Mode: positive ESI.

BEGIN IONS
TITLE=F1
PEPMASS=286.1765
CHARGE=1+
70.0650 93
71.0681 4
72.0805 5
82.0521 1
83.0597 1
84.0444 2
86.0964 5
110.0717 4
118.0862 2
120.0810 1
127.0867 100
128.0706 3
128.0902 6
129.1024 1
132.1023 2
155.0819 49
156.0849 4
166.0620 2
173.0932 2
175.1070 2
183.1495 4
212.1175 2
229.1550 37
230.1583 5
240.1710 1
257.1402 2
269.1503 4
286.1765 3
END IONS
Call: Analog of diprotin A (CCC(C)C(N)C(=O)N1CCCC1C(=O)NC(C(=O)O)C(C)CC); mass difference -56.0626, -C4H8. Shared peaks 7, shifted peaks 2. Likely C13H23N3O4, observed as [M+H]+. The link is tentative. Retention 6.1 min.
Annotated peaks: 70.0650: C4H8N+ | 72.0805: C4H10N+ | 84.0444: C4H6NO+ | 86.0964: C5H12N+ | 118.0862: C5H12NO2+ | 127.0867: C6H11N2O+ | 129.1024: C6H13N2O+ | 132.1023: C6H14NO2+ | 155.0819: C7H11N2O2+ | 173.0932: C7H13N2O3+ | 183.1495: C10H19N2O+ | 229.1550: C11H21N2O3+ (loss of C2H3NO) | 286.1765: C13H24N3O4+ precursor

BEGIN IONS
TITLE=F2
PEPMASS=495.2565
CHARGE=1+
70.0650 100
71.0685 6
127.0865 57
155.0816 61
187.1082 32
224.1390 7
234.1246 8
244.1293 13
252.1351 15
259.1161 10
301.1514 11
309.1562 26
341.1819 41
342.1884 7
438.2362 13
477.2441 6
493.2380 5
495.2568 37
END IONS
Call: C22H35N6O7+; most likely C22H34N6O7 as [M+H]+. No structure assigned. Confidence 0.95. Retention 6.1 min.
Chance of each structure for C22H34N6O7 [M+H]+: CC(NC(=O)C1CCCN1C(=O)CNC(=O)C1CCCN1C(=O)C1CCCN1C(=O)CN)C(=O)O (in silico) 0.20 | other 0.80
Annotated peaks: 70.0650: C4H8N+ | 127.0865: C6H11N2O+ | 155.0816: C7H11N2O2+ | 187.1082: C8H15N2O3+ | 224.1390: C11H18N3O2+ | 234.1246: C12H16N3O2+ | 244.1293: C10H18N3O4+ | 252.1351: C12H18N3O3+ | 259.1161: C8H15N6O4+ | 301.1514: C12H21N4O5+ | 309.1562: C14H21N4O4+ | 341.1819: C15H25N4O5+ | 438.2362: C20H32N5O6+ (loss of C2H3NO) | 477.2441: C22H33N6O6+ (loss of H2O) | 495.2568: C22H35N6O7+ precursor

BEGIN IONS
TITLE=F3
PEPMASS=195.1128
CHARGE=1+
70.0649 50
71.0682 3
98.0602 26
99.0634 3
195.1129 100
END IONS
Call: Ion formula C10H15N2O2+; adduct and structure open. Confidence 1.00. Retention 6.2 min.
Annotated peaks: 70.0649: C4H8N+ | 98.0602: C5H8NO+ (loss of C5H7NO) | 195.1129: C10H15N2O2+ precursor

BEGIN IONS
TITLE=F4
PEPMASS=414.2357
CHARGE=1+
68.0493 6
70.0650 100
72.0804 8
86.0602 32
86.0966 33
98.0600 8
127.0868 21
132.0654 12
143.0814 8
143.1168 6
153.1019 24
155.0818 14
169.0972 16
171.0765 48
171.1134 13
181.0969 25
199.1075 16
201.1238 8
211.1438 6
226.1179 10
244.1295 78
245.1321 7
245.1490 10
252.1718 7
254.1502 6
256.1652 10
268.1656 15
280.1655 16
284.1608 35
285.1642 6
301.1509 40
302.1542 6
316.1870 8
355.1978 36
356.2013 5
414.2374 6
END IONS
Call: C18H32N5O6+; most likely C18H31N5O6 as [M+H]+. No structure assigned. Confidence 0.90. Retention 6.3 min.
Annotated peaks: 68.0493: C4H6N+ | 70.0650: C4H8N+ | 72.0804: C4H10N+ | 86.0602: C4H8NO+ | 86.0966: C5H12N+ | 98.0600: C5H8NO+ | 127.0868: C6H11N2O+ | 132.0654: C5H10NO3+ | 143.0814: C6H11N2O2+ | 153.1019: C8H13N2O+ | 155.0818: C7H11N2O2+ | 169.0972: C8H13N2O2+ | 171.0765: C7H11N2O3+ | 171.1134: C8H15N2O2+ | 181.0969: C9H13N2O2+ | 199.1075: C9H15N2O3+ | 201.1238: C9H17N2O3+ | 211.1438: C11H19N2O2+ | 226.1179: C10H16N3O3+ | 244.1295: C10H18N3O4+ | 245.1490: C11H21N2O4+ | 252.1718: C13H22N3O2+ | 254.1502: C12H20N3O3+ | 256.1652: C12H22N3O3+ | 268.1656: C13H22N3O3+ | 280.1655: C14H22N3O3+ | 284.1608: C13H22N3O4+ | 301.1509: C12H21N4O5+ | 316.1870: C14H26N3O5+ (loss of C4H6N2O) | 355.1978: C16H27N4O5+ (loss of C2H5NO) | 414.2374: C18H32N5O6+ precursor

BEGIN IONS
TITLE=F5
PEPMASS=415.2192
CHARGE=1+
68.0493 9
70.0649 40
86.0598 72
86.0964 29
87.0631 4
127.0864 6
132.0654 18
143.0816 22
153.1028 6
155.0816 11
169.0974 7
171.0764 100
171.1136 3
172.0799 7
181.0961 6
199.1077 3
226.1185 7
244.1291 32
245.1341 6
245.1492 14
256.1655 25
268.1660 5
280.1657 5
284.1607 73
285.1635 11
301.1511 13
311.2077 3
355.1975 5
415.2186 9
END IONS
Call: C18H31N4O7+; most likely C18H30N4O7 as [M+H]+. No structure assigned. Confidence 0.90. Retention 6.3 min.
Chance of each structure for C18H30N4O7 [M+H]+: CC(C)CC(NC(=O)CNC(=O)C1CC(O)CN1)C(=O)N1CC(O)CC1C(=O)O (in silico) 0.10 | other 0.90
Annotated peaks: 68.0493: C4H6N+ | 70.0649: C4H8N+ | 86.0598: C4H8NO+ | 86.0964: C5H12N+ | 127.0864: C6H11N2O+ | 132.0654: C5H10NO3+ | 143.0816: C6H11N2O2+ | 153.1028: C8H13N2O+ | 155.0816: C7H11N2O2+ | 169.0974: C8H13N2O2+ | 171.0764: C7H11N2O3+ | 226.1185: C10H16N3O3+ | 244.1291: C10H18N3O4+ | 245.1492: C11H21N2O4+ | 256.1655: C12H22N3O3+ | 268.1660: C13H22N3O3+ | 280.1657: C14H22N3O3+ | 284.1607: C13H22N3O4+ | 301.1511: C12H21N4O5+ | 355.1975: C16H27N4O5+ (loss of C2H4O2) | 415.2186: C18H31N4O7+ precursor

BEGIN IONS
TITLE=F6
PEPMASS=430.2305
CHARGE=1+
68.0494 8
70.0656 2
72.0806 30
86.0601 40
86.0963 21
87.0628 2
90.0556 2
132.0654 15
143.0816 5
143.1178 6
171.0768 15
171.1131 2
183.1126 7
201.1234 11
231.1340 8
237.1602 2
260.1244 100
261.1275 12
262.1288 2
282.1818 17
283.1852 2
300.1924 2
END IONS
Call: C18H32N5O7+; most likely C18H31N5O7 as [M+H]+. No structure assigned. Confidence 0.93. Retention 6.4 min.
Chance of each structure for C18H31N5O7 [M+H]+: CC(C)CC(NC(=O)CN)C(=O)N1CC(O)CC1C(=O)NCC(=O)NC(C)C(=O)O (in silico) 0.08 | CCC(C)C(NC(=O)CN)C(=O)N1CC(O)CC1C(=O)NCC(=O)NC(C)C(=O)O (in silico) 0.03 | other 0.89
Annotated peaks: 68.0494: C4H6N+ | 72.0806: C4H10N+ | 86.0601: C4H8NO+ | 86.0963: C5H12N+ | 132.0654: C5H10NO3+ | 143.0816: C6H11N2O2+ | 143.1178: C7H15N2O+ | 171.0768: C7H11N2O3+ | 183.1126: C9H15N2O2+ | 201.1234: C9H17N2O3+ | 231.1340: C10H19N2O4+ | 260.1244: C10H18N3O5+ | 282.1818: C14H24N3O3+

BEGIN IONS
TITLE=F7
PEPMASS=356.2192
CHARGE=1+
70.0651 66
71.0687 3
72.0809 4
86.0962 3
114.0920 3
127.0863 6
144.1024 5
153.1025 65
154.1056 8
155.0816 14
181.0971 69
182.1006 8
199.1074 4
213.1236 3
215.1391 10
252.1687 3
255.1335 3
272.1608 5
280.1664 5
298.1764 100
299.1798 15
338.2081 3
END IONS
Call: C17H30N3O5+; most likely C17H29N3O5 as [M+H]+. No structure assigned. Confidence 0.94. Retention 6.4 min.
Chance of each structure for C17H29N3O5 [M+H]+: CC(=O)CC(C)NCC(=O)N1CCCC1C(=O)NC(C(=O)O)C(C)C (in silico) 0.11 | other 0.89
Annotated peaks: 70.0651: C4H8N+ | 72.0809: C4H10N+ | 127.0863: C6H11N2O+ | 144.1024: C7H14NO2+ | 153.1025: C8H13N2O+ | 155.0816: C7H11N2O2+ | 181.0971: C9H13N2O2+ | 199.1074: C9H15N2O3+ | 215.1391: C10H19N2O3+ | 272.1608: C12H22N3O4+ (loss of C5H8O) | 280.1664: C14H22N3O3+ (loss of C3H8O2) | 298.1764: C14H24N3O4+ (loss of C3H6O)

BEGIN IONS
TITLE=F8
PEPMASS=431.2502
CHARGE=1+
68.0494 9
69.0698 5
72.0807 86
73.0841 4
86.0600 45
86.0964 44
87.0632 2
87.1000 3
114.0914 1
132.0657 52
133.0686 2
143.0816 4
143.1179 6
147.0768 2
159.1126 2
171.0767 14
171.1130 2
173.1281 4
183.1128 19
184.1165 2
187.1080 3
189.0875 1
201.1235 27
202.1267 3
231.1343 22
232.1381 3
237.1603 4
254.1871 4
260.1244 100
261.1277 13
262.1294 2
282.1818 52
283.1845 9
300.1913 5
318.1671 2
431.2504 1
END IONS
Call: C19H35N4O7+; most likely C19H34N4O7 as [M+H]+. No structure assigned. Confidence 0.99. Retention 6.4 min.
Chance of each structure for C19H34N4O7 [M+H]+: CCC(C)C(N)C(=O)NC(CO)C(=O)NC(C(=O)N1CC(O)CC1C(=O)O)C(C)C (in silico) 0.20 | other 0.80
Annotated peaks: 68.0494: C4H6N+ | 69.0698: C5H9+ | 72.0807: C4H10N+ | 86.0600: C4H8NO+ | 86.0964: C5H12N+ | 132.0657: C5H10NO3+ | 143.1179: C7H15N2O+ | 171.0767: C7H11N2O3+ | 183.1128: C9H15N2O2+ | 201.1235: C9H17N2O3+ | 231.1343: C10H19N2O4+ | 254.1871: C13H24N3O2+ | 260.1244: C10H18N3O5+ | 282.1818: C14H24N3O3+ | 300.1913: C14H26N3O4+ | 431.2504: C19H35N4O7+ precursor

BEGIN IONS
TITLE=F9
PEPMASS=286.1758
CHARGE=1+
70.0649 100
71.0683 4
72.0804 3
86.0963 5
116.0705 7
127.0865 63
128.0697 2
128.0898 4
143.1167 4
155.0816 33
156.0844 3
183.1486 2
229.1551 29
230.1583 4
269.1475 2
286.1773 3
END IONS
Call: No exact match. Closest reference: diprotin A, CCC(C)C(N)C(=O)N1CCCC1C(=O)NC(C(=O)O)C(C)CC ([M+H]+ 342.2387), shifted by -56.0626 (-C4H8). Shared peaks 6, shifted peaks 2. Formula C13H23N3O4, [M+H]+. Treat the relationship as a lead only. Retention 6.5 min.
Annotated peaks: 70.0649: C4H8N+ | 72.0804: C4H10N+ | 86.0963: C5H12N+ | 116.0705: C5H10NO2+ | 127.0865: C6H11N2O+ | 155.0816: C7H11N2O2+ | 183.1486: C10H19N2O+ | 229.1551: C11H21N2O3+ (loss of C2H3NO) | 286.1773: C13H24N3O4+ precursor

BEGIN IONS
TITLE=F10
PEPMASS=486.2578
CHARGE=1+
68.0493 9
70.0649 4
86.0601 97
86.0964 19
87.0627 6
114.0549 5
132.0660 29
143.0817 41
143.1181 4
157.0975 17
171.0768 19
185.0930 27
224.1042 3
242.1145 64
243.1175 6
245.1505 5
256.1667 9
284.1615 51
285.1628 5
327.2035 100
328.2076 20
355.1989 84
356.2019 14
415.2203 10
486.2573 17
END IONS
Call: C21H36N5O8+; most likely C21H35N5O8 as [M+H]+. No structure assigned. Confidence 0.92. Retention 6.6 min.
Annotated peaks: 68.0493: C4H6N+ | 70.0649: C4H8N+ | 86.0601: C4H8NO+ | 86.0964: C5H12N+ | 114.0549: C5H8NO2+ | 132.0660: C5H10NO3+ | 143.0817: C6H11N2O2+ | 143.1181: C7H15N2O+ | 157.0975: C7H13N2O2+ | 171.0768: C7H11N2O3+ | 185.0930: C8H13N2O3+ | 242.1145: C10H16N3O4+ | 245.1505: C11H21N2O4+ | 256.1667: C12H22N3O3+ | 284.1615: C13H22N3O4+ | 355.1989: C16H27N4O5+ | 415.2203: C18H31N4O7+ (loss of C3H5NO) | 486.2573: C21H36N5O8+ precursor

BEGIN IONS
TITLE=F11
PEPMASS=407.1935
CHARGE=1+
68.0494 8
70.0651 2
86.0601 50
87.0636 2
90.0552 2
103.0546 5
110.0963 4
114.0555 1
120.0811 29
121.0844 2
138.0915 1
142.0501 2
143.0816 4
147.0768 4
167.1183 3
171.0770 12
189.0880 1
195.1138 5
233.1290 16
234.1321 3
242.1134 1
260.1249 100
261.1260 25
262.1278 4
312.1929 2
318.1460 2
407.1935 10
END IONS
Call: C19H27N4O6+; most likely C19H26N4O6 as [M+H]+. No structure assigned. Confidence 0.99. Retention 6.6 min.
Chance of each structure for C19H26N4O6 [M+H]+: CC(NC(=O)CNC(=O)C1CC(O)CN1C(=O)C(N)Cc1ccccc1)C(=O)O (in silico) 0.20 | other 0.80
Annotated peaks: 68.0494: C4H6N+ | 86.0601: C4H8NO+ | 103.0546: C8H7+ | 120.0811: C8H10N+ | 147.0768: C5H11N2O3+ | 171.0770: C7H11N2O3+ | 195.1138: C10H15N2O2+ | 233.1290: C13H17N2O2+ | 260.1249: C10H18N3O5+ | 407.1935: C19H27N4O6+ precursor

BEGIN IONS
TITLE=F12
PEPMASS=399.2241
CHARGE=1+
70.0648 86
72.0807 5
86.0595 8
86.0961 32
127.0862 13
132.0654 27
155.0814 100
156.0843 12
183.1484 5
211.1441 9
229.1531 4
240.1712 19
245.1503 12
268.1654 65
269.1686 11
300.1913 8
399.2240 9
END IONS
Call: C18H31N4O6+; most likely C18H30N4O6 as [M+H]+. No structure assigned. Confidence 0.98. Retention 6.7 min.
Annotated peaks: 70.0648: C4H8N+ | 72.0807: C4H10N+ | 86.0595: C4H8NO+ | 86.0961: C5H12N+ | 127.0862: C6H11N2O+ | 132.0654: C5H10NO3+ | 155.0814: C7H11N2O2+ | 183.1484: C10H19N2O+ | 211.1441: C11H19N2O2+ | 240.1712: C12H22N3O2+ | 245.1503: C11H21N2O4+ | 268.1654: C13H22N3O3+ | 300.1913: C14H26N3O4+ (loss of C4H5NO2) | 399.2240: C18H31N4O6+ precursor

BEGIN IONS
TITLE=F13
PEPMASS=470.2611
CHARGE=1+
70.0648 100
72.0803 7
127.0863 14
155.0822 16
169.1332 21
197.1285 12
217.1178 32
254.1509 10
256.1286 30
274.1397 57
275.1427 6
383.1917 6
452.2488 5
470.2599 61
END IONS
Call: C21H36N5O7+; most likely C21H35N5O7 as [M+H]+. No structure assigned. Confidence 0.94. Retention 6.7 min.
Chance of each structure for C21H35N5O7 [M+H]+: CC(C)C(NC(=O)C1CCCN1)C(=O)NCC(=O)N1CCCC1C(=O)NC(C(=O)O)C(C)O (in silico) 0.13 | other 0.87
Annotated peaks: 70.0648: C4H8N+ | 72.0803: C4H10N+ | 127.0863: C6H11N2O+ | 155.0822: C7H11N2O2+ | 169.1332: C9H17N2O+ | 197.1285: C10H17N2O2+ | 217.1178: C9H17N2O4+ | 254.1509: C12H20N3O3+ | 256.1286: C11H18N3O4+ | 274.1397: C11H20N3O5+ | 383.1917: C17H27N4O6+ (loss of C4H9NO) | 452.2488: C21H34N5O6+ (loss of H2O) | 470.2599: C21H36N5O7+ precursor

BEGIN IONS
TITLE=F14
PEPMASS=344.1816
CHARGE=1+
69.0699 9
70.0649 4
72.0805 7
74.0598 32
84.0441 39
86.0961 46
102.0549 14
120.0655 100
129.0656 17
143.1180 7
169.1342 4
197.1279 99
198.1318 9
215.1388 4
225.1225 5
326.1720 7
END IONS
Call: Ion formula C15H26N3O6+; adduct and structure open. Confidence 1.00. Retention 6.7 min.
Annotated peaks: 69.0699: C5H9+ | 70.0649: C4H8N+ | 72.0805: C4H10N+ | 74.0598: C3H8NO+ | 84.0441: C4H6NO+ | 86.0961: C5H12N+ | 102.0549: C4H8NO2+ | 120.0655: C4H10NO3+ | 129.0656: C5H9N2O2+ | 143.1180: C7H15N2O+ | 169.1342: C9H17N2O+ | 197.1279: C10H17N2O2+ | 215.1388: C10H19N2O3+ | 225.1225: C11H17N2O3+ | 326.1720: C15H24N3O5+ (loss of H2O)

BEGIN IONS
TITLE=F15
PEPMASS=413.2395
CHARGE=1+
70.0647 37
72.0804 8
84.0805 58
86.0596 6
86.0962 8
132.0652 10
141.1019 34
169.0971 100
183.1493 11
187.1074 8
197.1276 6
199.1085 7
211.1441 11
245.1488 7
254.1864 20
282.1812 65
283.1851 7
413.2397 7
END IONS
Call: C19H33N4O6+; most likely C19H32N4O6 as [M+H]+. No structure assigned. Confidence 0.99. Retention 6.8 min.
Annotated peaks: 70.0647: C4H8N+ | 72.0804: C4H10N+ | 84.0805: C5H10N+ | 86.0596: C4H8NO+ | 86.0962: C5H12N+ | 132.0652: C5H10NO3+ | 141.1019: C7H13N2O+ | 169.0971: C8H13N2O2+ | 183.1493: C10H19N2O+ | 187.1074: C8H15N2O3+ | 197.1276: C10H17N2O2+ | 199.1085: C9H15N2O3+ | 211.1441: C11H19N2O2+ | 245.1488: C11H21N2O4+ | 254.1864: C13H24N3O2+ | 282.1812: C14H24N3O3+ | 413.2397: C19H33N4O6+ precursor

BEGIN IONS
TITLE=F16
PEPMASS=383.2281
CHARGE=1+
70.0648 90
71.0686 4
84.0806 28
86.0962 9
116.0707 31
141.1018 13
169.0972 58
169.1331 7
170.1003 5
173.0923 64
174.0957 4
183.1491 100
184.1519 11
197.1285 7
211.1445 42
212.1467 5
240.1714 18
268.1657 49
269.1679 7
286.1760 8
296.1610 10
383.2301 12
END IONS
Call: C18H31N4O5+; most likely C18H30N4O5 as [M+H]+. No structure assigned. Confidence 0.93. Retention 6.8 min.
Chance of each structure for C18H30N4O5 [M+H]+: CCC(C)C(NC(=O)C1CCCN1)C(=O)NCC(=O)N1CCCC1C(=O)O (in silico) 0.07 | CC(C)CC(NC(=O)C1CCCN1)C(=O)NCC(=O)N1CCCC1C(=O)O (in silico) 0.06 | other 0.87
Annotated peaks: 70.0648: C4H8N+ | 84.0806: C5H10N+ | 86.0962: C5H12N+ | 116.0707: C5H10NO2+ | 141.1018: C7H13N2O+ | 169.0972: C8H13N2O2+ | 169.1331: C9H17N2O+ | 173.0923: C7H13N2O3+ | 183.1491: C10H19N2O+ | 197.1285: C10H17N2O2+ | 211.1445: C11H19N2O2+ | 240.1714: C12H22N3O2+ | 268.1657: C13H22N3O3+ | 286.1760: C13H24N3O4+ (loss of C5H7NO) | 296.1610: C14H22N3O4+ (loss of C4H9NO) | 383.2301: C18H31N4O5+ precursor

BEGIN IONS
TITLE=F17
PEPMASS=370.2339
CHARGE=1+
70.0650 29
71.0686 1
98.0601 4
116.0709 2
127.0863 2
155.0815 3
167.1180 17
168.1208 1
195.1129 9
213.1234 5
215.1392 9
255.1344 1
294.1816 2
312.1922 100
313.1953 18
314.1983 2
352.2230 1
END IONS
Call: C18H32N3O5+; most likely C18H31N3O5 as [M+H]+. No structure assigned. Class: Carboxylic acids and derivatives. Confidence 0.93. Retention 6.8 min.
Chance of each structure for C18H31N3O5 [M+H]+: CC(=O)CC(C)(C)NCC(=O)N1CCCC1C(=O)NC(C(=O)O)C(C)C (in silico) 0.18 | other 0.82
Annotated peaks: 70.0650: C4H8N+ | 167.1180: C9H15N2O+ | 195.1129: C10H15N2O2+ | 213.1234: C10H17N2O3+ | 215.1392: C10H19N2O3+ | 312.1922: C15H26N3O4+ (loss of C3H6O)

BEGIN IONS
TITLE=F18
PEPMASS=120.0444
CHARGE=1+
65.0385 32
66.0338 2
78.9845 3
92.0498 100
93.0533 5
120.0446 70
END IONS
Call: C7H7NO2, seen as [M+H-H2O]+; assigned to 2-Aminobenzoic acid, Nc1ccccc1C(=O)O. Confidence 0.95. Retention 6.9 min.
Chance of each structure for C7H7NO2 [M+H-H2O]+: 2-Aminobenzoic acid, Nc1ccccc1C(=O)O 0.95 | other 0.05
Annotated peaks: 65.0385: C5H5+ (loss of C2HNO) | 92.0498: C6H6N+ (loss of CO) | 120.0446: C7H6NO+ precursor

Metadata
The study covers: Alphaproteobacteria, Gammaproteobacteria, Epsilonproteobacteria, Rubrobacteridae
Mass spectrometer: maXis
Sample: extract: acetone extract of biomass; material: bacterial cells; method: C18 reversed phase, positive ESI, maXis QToF
Study: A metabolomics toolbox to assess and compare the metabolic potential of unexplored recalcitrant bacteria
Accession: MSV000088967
